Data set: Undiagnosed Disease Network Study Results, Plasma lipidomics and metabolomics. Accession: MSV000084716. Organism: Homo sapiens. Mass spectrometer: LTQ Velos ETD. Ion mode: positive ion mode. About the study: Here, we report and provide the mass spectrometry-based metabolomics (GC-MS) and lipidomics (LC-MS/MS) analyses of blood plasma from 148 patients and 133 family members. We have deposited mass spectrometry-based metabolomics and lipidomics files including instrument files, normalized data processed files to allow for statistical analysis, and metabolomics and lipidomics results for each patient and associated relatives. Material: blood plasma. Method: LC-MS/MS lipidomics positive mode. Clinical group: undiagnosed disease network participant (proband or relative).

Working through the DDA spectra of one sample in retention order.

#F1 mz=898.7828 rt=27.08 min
93.070/8 [C7H9+]
95.085/33 [C7H11+]
97.101/10 [C7H13+]
107.085/7 [C8H11+]
109.101/23 [C8H13+]
111.117/5 [C8H15+]
119.085/5 [C9H11+]
121.101/19 [C9H13+]
123.117/15 [C9H15+]
133.101/7 [C10H13+]
135.117/16 [C10H15+]
137.133/8 [C10H17+]
147.117/5 [C11H15+]
149.132/11 [C11H17+]
151.148/5 [C11H19+]
161.133/8 [C12H17+]
163.148/8 [C12H19+]
175.148/7 [C13H19+]
245.227/7 [C18H29+]
247.243/6 [C18H31+]
261.222/6 [C18H29O+]
263.237/20 [C18H31O+]
264.241/7
265.253/17 [C18H33O+]
266.256/4
337.274/6 [C21H37O3+]
339.290/9 [C21H39O3+]
525.467/7 [C36H61O2+]
526.472/7
543.479/7 [C36H63O3+]
544.481/8
599.504/52 [C39H67O4+]
600.508/69
601.520/72 [C39H69O4+]
602.523/100
882.765/21 [C57H102O6+•]
Annotation: Lipid: TG 54:5 (C57H100O6, [M+NH4]+). Only the total of carbons and double bonds is known.

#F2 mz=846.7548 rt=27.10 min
93.070/4 [C7H9+]
95.085/22 [C7H11+]
97.101/8 [C7H13+]
107.085/5 [C8H11+]
109.101/16 [C8H13+]
111.117/5 [C8H15+]
121.101/12 [C9H13+]
123.117/12 [C9H15+]
133.101/3
135.117/11 [C10H15+]
137.133/8 [C10H17+]
147.117/2
149.132/7 [C11H17+]
151.148/3
161.133/3
163.148/5 [C12H19+]
175.148/2
211.206/4
219.211/5 [C16H27+]
237.222/12 [C16H29O+]
239.237/6 [C16H31O+]
245.226/4 [C18H29+]
247.242/3
263.237/13 [C18H31O+]
265.253/9 [C18H33O+]
311.258/4
313.275/4
337.275/2
339.290/3
547.473/52 [C35H63O4+]
549.488/100 [C35H65O4+]
573.488/60 [C37H65O4+]
575.504/70 [C37H67O4+]
577.518/3
601.520/35 [C39H69O4+]
603.534/4 [C39H71O4+]
Annotation: Level 3: TG 50:3 | C53H96O6 | [M+NH4]+.

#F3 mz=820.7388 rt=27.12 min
93.070/4 [C7H9+]
95.085/28 [C7H11+]
97.101/11 [C7H13+]
107.086/4
109.101/26 [C8H13+]
111.117/8 [C8H15+]
121.101/16 [C9H13+]
123.117/17 [C9H15+]
135.117/12 [C10H15+]
137.133/9 [C10H17+]
149.133/6 [C11H17+]
151.148/4
163.149/4 [C12H19+]
183.174/3
191.179/2
209.189/2
211.206/12 [C14H27O+]
219.212/4
237.221/8 [C16H29O+]
239.237/12 [C16H31O+]
245.227/4
247.242/5 [C18H31+]
263.237/10 [C18H31O+]
265.253/12 [C18H33O+]
285.243/6 [C17H33O3+]
311.257/2
313.274/9 [C19H37O3+]
339.290/5 [C21H39O3+]
521.457/94 [C33H61O4+]
523.473/75 [C33H63O4+]
547.473/100 [C35H63O4+]
549.488/58 [C35H65O4+]
551.499/3
575.504/86 [C37H67O4+]
577.519/29 [C37H69O4+]
603.534/23 [C39H71O4+]
Annotation: [M+NH4]+ of TG 48:2, C51H94O6 (rule-based lipid annotation). Sum composition; the individual chains are not resolved.

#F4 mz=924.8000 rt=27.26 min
91.054/24 [C7H7+]
93.070/25 [C7H9+]
95.085/67 [C7H11+]
97.101/22 [C7H13+]
105.070/18 [C8H9+]
107.085/24 [C8H11+]
109.101/49 [C8H13+]
117.070/14 [C9H9+]
119.086/25 [C9H11+]
121.101/45 [C9H13+]
123.117/27 [C9H15+]
131.086/21 [C10H11+]
133.101/22 [C10H13+]
135.117/38 [C10H15+]
145.101/16 [C11H13+]
147.117/13 [C11H15+]
149.133/21 [C11H17+]
159.117/12 [C12H15+]
161.133/16 [C12H17+]
163.148/14 [C12H19+]
175.148/12 [C13H19+]
239.237/12 [C16H31O+]
265.253/36 [C18H33O+]
313.275/12 [C19H37O3+]
339.290/25 [C21H39O3+]
575.504/33 [C37H67O4+]
577.519/39 [C37H69O4+]
578.523/86
579.527/78
601.519/60 [C39H69O4+]
603.535/33 [C39H71O4+]
624.509/20
625.518/100 [C41H69O4+]
627.536/52 [C41H71O4+]
650.523/20
651.529/37
Annotation: triacylglycerol; TG 56:6; C59H102O6; [M+NH4]+.

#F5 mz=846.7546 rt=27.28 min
91.054/4 [C7H7+]
93.070/8 [C7H9+]
95.085/27 [C7H11+]
97.101/10 [C7H13+]
107.085/8 [C8H11+]
109.101/19 [C8H13+]
111.117/6 [C8H15+]
121.101/17 [C9H13+]
123.117/14 [C9H15+]
133.102/4
135.117/15 [C10H15+]
137.133/7 [C10H17+]
147.117/4
149.132/7 [C11H17+]
151.148/4 [C11H19+]
161.132/4 [C12H17+]
163.148/8 [C12H19+]
177.164/4
237.222/8 [C16H29O+]
239.237/15 [C16H31O+]
243.210/6 [C18H27+]
247.243/4 [C18H31+]
261.221/8 [C18H29O+]
263.237/7 [C18H31O+]
265.252/11 [C18H33O+]
313.274/23 [C19H37O3+]
339.290/7 [C21H39O3+]
523.475/4
547.472/48 [C35H63O4+]
549.488/52 [C35H65O4+]
551.504/61 [C35H67O4+]
573.488/100 [C37H65O4+]
575.504/48 [C37H67O4+]
577.519/23 [C37H69O4+]
601.519/14 [C39H69O4+]
603.534/17 [C39H71O4+]
Annotation: Level 3: TG 50:3 | C53H96O6 | [M+NH4]+.
